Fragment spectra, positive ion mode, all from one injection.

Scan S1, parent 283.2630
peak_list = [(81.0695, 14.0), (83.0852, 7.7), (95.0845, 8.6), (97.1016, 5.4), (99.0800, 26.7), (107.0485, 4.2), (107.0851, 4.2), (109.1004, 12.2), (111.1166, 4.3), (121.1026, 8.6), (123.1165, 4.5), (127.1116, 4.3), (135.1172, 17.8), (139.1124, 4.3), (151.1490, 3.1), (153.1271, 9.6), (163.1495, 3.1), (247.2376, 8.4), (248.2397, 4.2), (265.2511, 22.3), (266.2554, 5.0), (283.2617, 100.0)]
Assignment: Composition C18H35O2+; not identified further. (p = 0.98). RT = 5.3 min.
Annotated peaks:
  81.0695: C6H9+
  83.0852: C6H11+
  95.0845: C7H11+
  97.1016: C7H13+
  99.0800: C6H11O+
  107.0851: C8H11+
  109.1004: C8H13+
  111.1166: C8H15+
  123.1165: C9H15+
  127.1116: C8H15O+
  135.1172: C10H15+
  139.1124: C9H15O+
  153.1271: C10H17O+
  265.2511: C18H33O+ loss of H2O
  283.2617: precursor

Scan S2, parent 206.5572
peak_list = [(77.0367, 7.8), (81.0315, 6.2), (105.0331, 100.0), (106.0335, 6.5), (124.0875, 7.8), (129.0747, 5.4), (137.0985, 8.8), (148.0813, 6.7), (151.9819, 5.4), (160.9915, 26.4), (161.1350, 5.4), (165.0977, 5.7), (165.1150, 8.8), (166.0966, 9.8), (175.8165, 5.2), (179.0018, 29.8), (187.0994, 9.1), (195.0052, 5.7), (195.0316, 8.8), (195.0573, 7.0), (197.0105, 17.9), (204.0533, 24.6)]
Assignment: Not annotated. RT = 5.4 min

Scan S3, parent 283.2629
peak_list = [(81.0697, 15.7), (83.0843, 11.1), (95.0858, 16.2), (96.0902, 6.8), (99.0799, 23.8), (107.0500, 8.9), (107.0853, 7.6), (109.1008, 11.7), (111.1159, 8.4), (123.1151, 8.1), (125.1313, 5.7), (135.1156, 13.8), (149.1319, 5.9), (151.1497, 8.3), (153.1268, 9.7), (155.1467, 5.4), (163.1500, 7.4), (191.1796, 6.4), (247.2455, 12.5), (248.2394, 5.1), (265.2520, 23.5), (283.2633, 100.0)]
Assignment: Composition C18H35O2+; not identified further. (p = 1.00). RT = 5.3 min.
Annotated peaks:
  81.0697: C6H9+
  95.0858: C7H11+
  99.0799: C6H11O+
  107.0853: C8H11+
  109.1008: C8H13+
  111.1159: C8H15+
  125.1313: C9H17+
  149.1319: C11H17+
  153.1268: C10H17O+
  265.2520: C18H33O+ loss of H2O
  283.2633: precursor

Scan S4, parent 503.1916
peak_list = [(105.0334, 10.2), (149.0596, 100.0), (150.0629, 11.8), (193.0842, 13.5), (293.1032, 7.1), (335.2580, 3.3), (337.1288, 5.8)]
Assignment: Ion C26H31O10+, likely [M+H]+ of C26H30O10; structure open. (p = 0.99). RT = 5.4 min.
Annotated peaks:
  105.0334: C7H5O+
  149.0596: C9H9O2+
  293.1032: C15H17O6+
  337.1288: C17H21O7+
Chance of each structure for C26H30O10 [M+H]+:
  O=C(CCC(=O)OCCOCCOC(=O)c1ccccc1)OCCOCCOC(=O)c1ccccc1 (in silico), p=0.22
  none of these, p=0.78

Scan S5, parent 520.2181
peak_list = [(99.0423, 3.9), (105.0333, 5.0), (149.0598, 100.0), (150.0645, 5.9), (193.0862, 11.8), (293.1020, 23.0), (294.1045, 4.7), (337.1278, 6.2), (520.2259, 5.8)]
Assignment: Ion C26H34NO10+, likely [M+NH4]+ of C26H30O10; structure open. (p = 0.93). RT = 5.4 min.
Annotated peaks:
  105.0333: C7H5O+
  149.0598: C9H9O2+
  193.0862: C11H13O3+
  293.1020: C15H17O6+
  337.1278: C17H21O7+
Chance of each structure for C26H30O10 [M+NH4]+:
  O=C(CCC(=O)OCCOCCOC(=O)c1ccccc1)OCCOCCOC(=O)c1ccccc1 (in silico), p=0.23
  none of these, p=0.77

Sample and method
Sample origin: Homo sapiens
MS platform: maXis
Sample metadata: material: feces
Dataset: Danone fermentation study
MassIVE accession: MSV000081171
